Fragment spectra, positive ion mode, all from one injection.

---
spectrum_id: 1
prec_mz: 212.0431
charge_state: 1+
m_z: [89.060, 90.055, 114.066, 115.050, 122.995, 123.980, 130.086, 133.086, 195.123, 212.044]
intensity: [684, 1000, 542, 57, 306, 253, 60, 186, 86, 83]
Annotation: Assigned ions: 114.066 C4H8N3O+, 90.055 C3H8NO2+. Tentative: Phosphocreatine (C4H10N3O5P, [M+H]+), CN(CC(=O)O)C(=N)NP(=O)(O)O, or a close isomer. Compound class: Carboxylic acids and derivatives. Eluted at 10.4 min.

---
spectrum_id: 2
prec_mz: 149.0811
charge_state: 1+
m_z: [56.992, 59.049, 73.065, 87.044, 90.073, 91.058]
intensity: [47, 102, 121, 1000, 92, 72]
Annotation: Fragment formulas: 87.044 C4H7O2+, 73.065 C4H9O+, 59.049 C3H7O+. Ion C6H13O4+, likely [M+H]+ of C6H12O4; structure open. Eluted at 4.4 min.

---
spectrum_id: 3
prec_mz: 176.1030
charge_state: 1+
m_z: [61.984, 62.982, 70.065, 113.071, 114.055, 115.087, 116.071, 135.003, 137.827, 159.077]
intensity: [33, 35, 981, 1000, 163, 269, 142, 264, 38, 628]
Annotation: [M+H]+ of Citrulline (C6H13N3O3); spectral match. NC(=O)NCCCC(N)C(=O)O A positional isomer or stereoisomer could give the same spectrum. Belongs to Organic acids and derivatives > Carboxylic acids and derivatives. Eluted at 9.2 min.

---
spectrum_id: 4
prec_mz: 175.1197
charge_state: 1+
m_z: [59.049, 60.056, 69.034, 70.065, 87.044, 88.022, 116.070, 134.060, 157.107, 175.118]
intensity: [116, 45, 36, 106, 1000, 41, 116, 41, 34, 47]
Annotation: Fragments: 116.070 C5H10NO2+, 87.044 C4H7O2+, 59.049 C3H7O+. Ion C6H15N4O2+, likely [M+H]+ of C6H14N4O2; structure open. Eluted at 4.6 min.
Chance of each structure for C6H14N4O2 [M+H]+: Arginine, NC(N)=NCCCC(N)C(=O)O, p=23% | none of these, p=77%

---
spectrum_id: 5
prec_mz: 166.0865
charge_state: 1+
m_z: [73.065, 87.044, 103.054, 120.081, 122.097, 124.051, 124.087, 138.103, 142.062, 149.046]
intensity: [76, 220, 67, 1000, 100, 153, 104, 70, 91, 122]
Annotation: Peaks explained: 122.097 C8H12N+, 120.081 C8H10N+, 87.044 C4H7O2+, 73.065 C4H9O+. Ion C9H12NO2+, likely [M+H]+ of C9H11NO2; structure open. Eluted at 5.8 min.
Chance of each structure for C9H11NO2 [M+H]+: Phenylalanine, NC(Cc1ccccc1)C(=O)O, p=9% | Atrolactamide, CC(O)(C(N)=O)c1ccccc1, p=3% | none of these, p=88%

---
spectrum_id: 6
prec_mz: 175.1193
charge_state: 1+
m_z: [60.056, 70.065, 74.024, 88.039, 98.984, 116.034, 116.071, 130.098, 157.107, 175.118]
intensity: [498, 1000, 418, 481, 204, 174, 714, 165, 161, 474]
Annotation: Fragment formulas: 130.098 C5H12N3O+, 116.071 C5H10NO2+, 88.039 C3H6NO2+, 74.024 C2H4NO2+, 70.065 C4H8N+. Ion C6H15N4O2+, likely [M+H]+ of C6H14N4O2; structure open. Eluted at 10.0 min.
Chance of each structure for C6H14N4O2 [M+H]+: Arginine, NC(N)=NCCCC(N)C(=O)O, p=46% | none of these, p=54%

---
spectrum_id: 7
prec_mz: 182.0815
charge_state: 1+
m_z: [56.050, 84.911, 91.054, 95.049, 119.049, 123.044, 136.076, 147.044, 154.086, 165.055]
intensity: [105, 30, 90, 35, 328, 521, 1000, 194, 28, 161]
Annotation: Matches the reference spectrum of Tyrosine. Formula C9H11NO3, ion [M+H]+, structure NC(Cc1ccc(O)cc1)C(=O)O. (Carboxylic acids and derivatives). Eluted at 7.7 min.

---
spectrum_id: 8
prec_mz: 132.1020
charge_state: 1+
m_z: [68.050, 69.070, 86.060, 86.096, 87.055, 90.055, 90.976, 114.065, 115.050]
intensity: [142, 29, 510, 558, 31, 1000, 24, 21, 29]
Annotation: Main product ions: 90.055 C3H8NO2+, 86.096 C5H12N+, 86.060 C4H8NO+, 68.050 C4H6N+. Ion C6H14NO2+, likely [M+H]+ of C6H13NO2; structure open. Class: Carboxylic acids and derivatives. Eluted at 8.5 min.
Chance of each structure for C6H13NO2 [M+H]+: 2-(propan-2-ylamino)propanoic acid, CC(C)NC(C)C(=O)O, p=6% | Leucine, CC(C)CC(N)C(=O)O, p=5% | Isoleucine, CCC(C)C(N)C(=O)O, p=4% | none of these, p=85%

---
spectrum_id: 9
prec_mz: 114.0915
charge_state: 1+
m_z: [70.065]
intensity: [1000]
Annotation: Ion C6H12NO+, likely [M+H]+ of C6H11NO; structure open. Eluted at 9.8 min.
Chance of each structure for C6H11NO [M+H]+: 2,4,5-trimethyl-2,5-dihydro-1,3-oxazole, CC1=NC(C)OC1C, p=26% | none of these, p=74%

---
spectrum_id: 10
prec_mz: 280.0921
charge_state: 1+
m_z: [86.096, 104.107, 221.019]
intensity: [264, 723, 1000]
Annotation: Main product ions: 221.019 C5H11NaO6P+, 104.107 C5H14NO+. [M+Na]+ of C8H20NO6P: Glycero-3-phosphocholine, C[N+](C)(C)CCOP(=O)([O-])OCC(O)CO. Class: Glycerophospholipids. Eluted at 9.0 min.
Chance of each structure for C8H20NO6P [M+Na]+: Glycero-3-phosphocholine, C[N+](C)(C)CCOP(=O)([O-])OCC(O)CO, p=98% | none of these, p=2%

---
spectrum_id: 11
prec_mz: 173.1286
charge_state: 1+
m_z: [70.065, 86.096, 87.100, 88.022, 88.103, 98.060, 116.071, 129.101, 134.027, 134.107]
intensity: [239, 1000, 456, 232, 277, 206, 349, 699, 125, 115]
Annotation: Assigned ions: 129.101 C6H13N2O+, 86.096 C5H12N+. Ion formula C8H17N2O2+; adduct and structure open. Eluted at 6.7 min.

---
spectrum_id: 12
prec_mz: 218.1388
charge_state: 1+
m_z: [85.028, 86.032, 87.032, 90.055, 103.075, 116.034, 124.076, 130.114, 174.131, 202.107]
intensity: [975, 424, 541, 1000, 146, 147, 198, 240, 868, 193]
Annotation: Assigned ions: 202.107 C9H16NO4+, 124.076 C7H10NO+, 90.055 C3H8NO2+, 85.028 C4H5O2+. Ion formula C10H20NO4+; adduct and structure open. Eluted at 6.9 min.

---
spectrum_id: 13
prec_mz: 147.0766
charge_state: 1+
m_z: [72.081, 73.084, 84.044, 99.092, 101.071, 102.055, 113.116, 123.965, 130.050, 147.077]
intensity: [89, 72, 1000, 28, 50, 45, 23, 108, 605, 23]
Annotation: Fragment formulas: 130.050 C5H8NO3+, 102.055 C4H8NO2+, 101.071 C4H9N2O+, 84.044 C4H6NO+. [M+H]+ of Glutamine (C5H10N2O3); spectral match. N=C(O)CCC(N)C(=O)O No standard was run, so an isomer is possible. Belongs to Organic acids and derivatives / Carboxylic acids and derivatives. Eluted at 9.8 min.

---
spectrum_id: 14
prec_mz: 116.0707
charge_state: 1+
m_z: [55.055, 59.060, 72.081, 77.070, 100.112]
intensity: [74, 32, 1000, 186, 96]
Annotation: Fragments: 72.081 C4H10N+, 55.055 C4H7+. Ion formula C5H10NO2+; adduct and structure open. Eluted at 6.4 min.

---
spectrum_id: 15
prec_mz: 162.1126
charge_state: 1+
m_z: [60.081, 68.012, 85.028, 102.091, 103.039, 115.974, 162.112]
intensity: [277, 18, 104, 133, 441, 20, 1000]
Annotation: Main product ions: 103.039 C4H7O3+, 60.081 C3H10N+. Ion formula C7H16NO3+; adduct and structure open. Eluted at 8.6 min.

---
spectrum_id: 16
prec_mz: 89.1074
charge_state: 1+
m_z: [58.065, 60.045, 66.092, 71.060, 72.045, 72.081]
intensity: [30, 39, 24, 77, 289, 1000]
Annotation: Ion C4H13N2+, likely [M+H]+ of C4H12N2; structure open. Class: Organonitrogen compounds. Eluted at 7.4 min.
Chance of each structure for C4H12N2 [M+H]+: Putrescine, NCCCCN, p=28% | N'-methylpropane-1,3-diamine, CNCCCN, p=4% | 1,1-Dimethylethylenediamine, CN(C)CCN, p=3% | none of these, p=65%

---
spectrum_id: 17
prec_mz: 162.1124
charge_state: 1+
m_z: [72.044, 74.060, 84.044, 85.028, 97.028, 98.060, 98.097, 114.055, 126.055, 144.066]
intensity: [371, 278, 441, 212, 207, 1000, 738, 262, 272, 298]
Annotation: Main product ions: 98.097 C6H12N+, 98.060 C5H8NO+, 84.044 C4H6NO+. Ion formula C7H16NO3+; adduct and structure open. Eluted at 7.5 min.

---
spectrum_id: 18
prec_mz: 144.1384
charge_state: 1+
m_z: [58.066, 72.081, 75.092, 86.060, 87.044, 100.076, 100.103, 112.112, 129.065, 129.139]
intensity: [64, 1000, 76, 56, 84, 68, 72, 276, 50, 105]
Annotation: Fragment formulas: 112.112 C7H14N+, 100.076 C5H10NO+, 86.060 C4H8NO+, 72.081 C4H10N+, 58.066 C3H8N+. Ion formula C8H18NO+; adduct and structure open. Eluted at 5.9 min.

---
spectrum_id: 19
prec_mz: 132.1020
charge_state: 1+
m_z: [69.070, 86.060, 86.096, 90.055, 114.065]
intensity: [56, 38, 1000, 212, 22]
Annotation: Peaks explained: 90.055 C3H8NO2+, 86.096 C5H12N+, 69.070 C5H9+. Ion formula C6H14NO2+; adduct and structure open. Class: Carboxylic acids and derivatives. Eluted at 10.5 min.

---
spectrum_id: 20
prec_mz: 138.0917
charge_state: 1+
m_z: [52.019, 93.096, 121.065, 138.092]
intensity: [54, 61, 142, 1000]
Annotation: Fragment formulas: 121.065 C8H9O+, 52.019 C3H2N+. Ion C8H12NO+, likely [M+H]+ of C8H11NO; structure open. Eluted at 4.6 min.
Chance of each structure for C8H11NO [M+H]+: Tyramine, NCCc1ccc(O)cc1, p=27% | none of these, p=73%

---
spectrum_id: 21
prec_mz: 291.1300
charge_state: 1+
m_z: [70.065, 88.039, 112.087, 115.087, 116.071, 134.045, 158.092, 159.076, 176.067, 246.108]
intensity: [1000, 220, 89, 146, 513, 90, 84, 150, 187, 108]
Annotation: Assigned ions: 176.067 C5H10N3O4+, 159.076 C6H11N2O3+, 116.071 C5H10NO2+, 115.087 C5H11N2O+, 88.039 C3H6NO2+, 70.065 C4H8N+. [M+H]+ of C10H18N4O6. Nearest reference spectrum Argininosuccinic acid, N=C(NCCCC(N)C(=O)O)NC(CC(=O)O)C(=O)O; the fit is partial, so an isomer is as likely. Compound class: Organic acids and derivatives > Carboxylic acids and derivatives. Eluted at 11.3 min.

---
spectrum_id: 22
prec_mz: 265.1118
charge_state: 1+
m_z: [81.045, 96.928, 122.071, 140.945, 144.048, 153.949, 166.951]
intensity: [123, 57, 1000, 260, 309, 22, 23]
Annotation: Fragment formulas: 144.048 C6H10NOS+, 122.071 C6H8N3+. Ion formula C12H17N4OS+; adduct and structure open. Class: Diazines. Eluted at 7.7 min.

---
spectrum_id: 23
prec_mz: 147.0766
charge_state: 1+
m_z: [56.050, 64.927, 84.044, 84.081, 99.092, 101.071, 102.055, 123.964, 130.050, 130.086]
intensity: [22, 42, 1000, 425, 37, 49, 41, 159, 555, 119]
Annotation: The precursor loses H3N (ammonia) to 130.050. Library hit: Glutamine; C5H10N2O3; [M+H]+; N=C(O)CCC(N)C(=O)O. (Carboxylic acids and derivatives). Eluted at 10.8 min.

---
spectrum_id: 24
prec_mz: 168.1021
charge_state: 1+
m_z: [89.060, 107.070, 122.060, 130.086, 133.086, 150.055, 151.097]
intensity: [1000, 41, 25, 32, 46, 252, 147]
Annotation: Ion formula C9H14NO2+; adduct and structure open. Eluted at 5.5 min.

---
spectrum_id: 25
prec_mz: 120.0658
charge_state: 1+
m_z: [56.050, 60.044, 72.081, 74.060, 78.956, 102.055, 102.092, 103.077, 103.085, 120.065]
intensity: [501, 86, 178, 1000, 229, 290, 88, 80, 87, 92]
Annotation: Losses: H2O (water) to 102.055, CH2O2 (formic acid (or H2O + CO)) to 74.060. Tentative: threonine (C4H9NO3, [M+H]+), C(=O)(O)C(N)C(C)O, or a close isomer. Ambiguous: N-Methylserine (CNC(CO)C(=O)O) fits too. Belongs to Organic acids and derivatives > Carboxylic acids and derivatives. Eluted at 10.0 min.

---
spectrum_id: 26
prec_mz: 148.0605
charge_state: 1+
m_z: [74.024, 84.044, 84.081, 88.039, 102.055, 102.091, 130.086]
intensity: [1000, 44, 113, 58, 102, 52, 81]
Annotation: Fragments: 102.055 C4H8NO2+, 74.024 C2H4NO2+. Ion C5H10NO4+, likely [M+H]+ of C5H9NO4; structure open. Class: Carboxylic acids and derivatives. Eluted at 7.5 min.
Chance of each structure for C5H9NO4 [M+H]+: threo-beta-Methylaspartic acid, CC(C(=O)O)C(N)C(=O)O, p=49% | 5-Hydroxy-4-oxo-norvaline, NC(CC(=O)CO)C(=O)O, p=22% | 2-amino-4-hydroxy-3-oxopentanoic acid, CC(O)C(=O)C(N)C(=O)O, p=11% | COC(=O)CC(N)C(=O)O, p=10% | none of these, p=8%

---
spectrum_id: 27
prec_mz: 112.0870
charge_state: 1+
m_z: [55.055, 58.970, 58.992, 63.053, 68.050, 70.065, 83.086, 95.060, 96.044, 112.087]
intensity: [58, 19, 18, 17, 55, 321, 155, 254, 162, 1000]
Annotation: Assigned ions: 95.060 C5H7N2+, 70.065 C4H8N+. Ion C5H10N3+, likely [M+H]+ of C5H9N3; structure open. Eluted at 8.1 min.
Chance of each structure for C5H9N3 [M+H]+: 2,5-dihydropyrrole-1-carboximidamide, N=C(N)N1CC=CC1, p=23% | 5-imino-3,4-dihydro-2H-pyridin-6-amine, N=C1CCCN=C1N, p=13% | 6-methyl-4,5-dihydropyrimidin-2-amine, CC1=NC(N)=NCC1, p=7% | none of these, p=57%

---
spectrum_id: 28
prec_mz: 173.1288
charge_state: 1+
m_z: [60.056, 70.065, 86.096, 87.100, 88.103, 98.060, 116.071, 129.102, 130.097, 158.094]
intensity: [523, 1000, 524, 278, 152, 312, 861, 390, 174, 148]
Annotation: Ion formula C8H17N2O2+; adduct and structure open. Eluted at 7.4 min.

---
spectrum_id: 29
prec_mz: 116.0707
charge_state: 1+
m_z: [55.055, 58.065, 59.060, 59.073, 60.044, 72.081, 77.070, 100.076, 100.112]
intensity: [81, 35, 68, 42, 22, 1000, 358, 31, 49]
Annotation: Fragments: 72.081 C4H10N+, 55.055 C4H7+. Ion formula C5H10NO2+; adduct and structure open. Eluted at 6.0 min.

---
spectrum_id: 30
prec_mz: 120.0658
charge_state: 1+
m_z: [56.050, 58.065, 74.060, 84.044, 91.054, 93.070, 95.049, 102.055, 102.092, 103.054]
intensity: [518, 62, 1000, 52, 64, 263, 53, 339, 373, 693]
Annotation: Fragment formulas: 102.055 C4H8NO2+, 74.060 C3H8NO+, 58.065 C3H8N+, 56.050 C3H6N+. Ion C4H10NO3+, likely [M+H]+ of C4H9NO3; structure open. Class: Carboxylic acids and derivatives. Eluted at 6.8 min.
Chance of each structure for C4H9NO3 [M+H]+: threonine, CC(O)C(N)C(=O)O, p=36% | O=C(O)CNCCO, p=7% | none of these, p=57%

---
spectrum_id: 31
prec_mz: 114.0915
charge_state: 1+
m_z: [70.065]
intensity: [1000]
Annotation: Ion C6H12NO+, likely [M+H]+ of C6H11NO; structure open. Eluted at 10.6 min.
Chance of each structure for C6H11NO [M+H]+: 2,4,5-trimethyl-2,5-dihydro-1,3-oxazole, CC1=NC(C)OC1C, p=26% | none of these, p=74%

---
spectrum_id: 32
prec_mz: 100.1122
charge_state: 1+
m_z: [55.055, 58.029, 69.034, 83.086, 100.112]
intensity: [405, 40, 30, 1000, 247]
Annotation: Main product ions: 83.086 C6H11+, 55.055 C4H7+. Ion formula C6H14N+; adduct and structure open. Class: Organonitrogen compounds. Eluted at 4.3 min.

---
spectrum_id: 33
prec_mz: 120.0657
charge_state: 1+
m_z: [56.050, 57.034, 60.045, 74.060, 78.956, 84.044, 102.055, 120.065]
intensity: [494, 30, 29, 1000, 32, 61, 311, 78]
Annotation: Peaks explained: 74.060 C3H8NO+, 56.050 C3H6N+. Ion C4H10NO3+, likely [M+H]+ of C4H9NO3; structure open. Class: Carboxylic acids and derivatives. Eluted at 8.7 min.

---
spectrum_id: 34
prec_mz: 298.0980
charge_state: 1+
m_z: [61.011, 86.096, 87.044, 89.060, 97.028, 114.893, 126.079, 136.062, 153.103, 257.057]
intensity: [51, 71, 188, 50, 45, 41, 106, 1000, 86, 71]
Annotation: Main product ions: 153.103 C8H13N2O+, 136.062 C5H6N5+, 87.044 C4H7O2+. [M+H]+ of C11H15N5O3S: 5'-methylthioadenosine, CSCC1OC(n2cnc3c(N)ncnc32)C(O)C1O, or an isomer much like it. Class: 5'-deoxyribonucleosides. Eluted at 7.0 min.
Chance of each structure for C11H15N5O3S [M+H]+: 5'-methylthioadenosine, CSCC1OC(n2cnc3c(N)ncnc32)C(O)C1O, p=45% | none of these, p=55%

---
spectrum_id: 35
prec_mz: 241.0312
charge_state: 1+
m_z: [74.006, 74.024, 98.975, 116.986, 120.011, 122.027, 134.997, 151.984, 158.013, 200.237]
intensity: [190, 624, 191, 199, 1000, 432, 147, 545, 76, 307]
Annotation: Peaks explained: 151.984 C3H6NO2S2+, 122.027 C3H8NO2S+, 120.011 C3H6NO2S+, 74.024 C2H4NO2+. C6H12N2O4S2, [M+H]+: Cystine or an isomer (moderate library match). O=C(O)C(N)CSSCC(N)C(=O)O. Belongs to Carboxylic acids and derivatives. Eluted at 10.8 min.

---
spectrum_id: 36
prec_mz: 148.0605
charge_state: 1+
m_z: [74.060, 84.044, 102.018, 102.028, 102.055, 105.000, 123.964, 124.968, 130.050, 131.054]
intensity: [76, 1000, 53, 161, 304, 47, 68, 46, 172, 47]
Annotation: Formula C5H9NO4, ion [M+H]+. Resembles glutamic acid (NC(CCC(=O)O)C(=O)O) but not peak for peak; possibly an isomer. Class: Organic acids and derivatives > Carboxylic acids and derivatives. Eluted at 6.7 min.

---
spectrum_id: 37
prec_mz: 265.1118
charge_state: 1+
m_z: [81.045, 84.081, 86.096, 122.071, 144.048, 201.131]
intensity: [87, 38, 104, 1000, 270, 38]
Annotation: Assigned ions: 144.048 C6H10NOS+, 122.071 C6H8N3+, 86.096 C5H12N+, 81.045 C4H5N2+. Ion formula C12H17N4OS+; adduct and structure open. Class: Diazines. Eluted at 6.8 min.

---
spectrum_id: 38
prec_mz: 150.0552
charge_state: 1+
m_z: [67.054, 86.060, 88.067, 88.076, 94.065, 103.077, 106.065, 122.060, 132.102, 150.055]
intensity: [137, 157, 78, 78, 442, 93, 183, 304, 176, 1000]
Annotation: Fragment formulas: 122.060 C7H8NO+, 106.065 C7H8N+, 94.065 C6H8N+, 67.054 C5H7+. Ion formula C8H8NO2+; adduct and structure open. Eluted at 4.6 min.
Chance of each structure for C8H9NO3 [M+H-H2O]+: Pyridoxal, Cc1ncc(CO)c(C=O)c1O, p=36% | none of these, p=64%

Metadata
Source: Mus musculus
Mass spectrometer: Q Exactive
Method: Q Exactive; 13C6-glucose labelling
Material: bone marrow-derived macrophages
Data set: Hexokinase BMDM Metabolomics fully labeled carbon glucose
Keywords: Hexokinase
Accession: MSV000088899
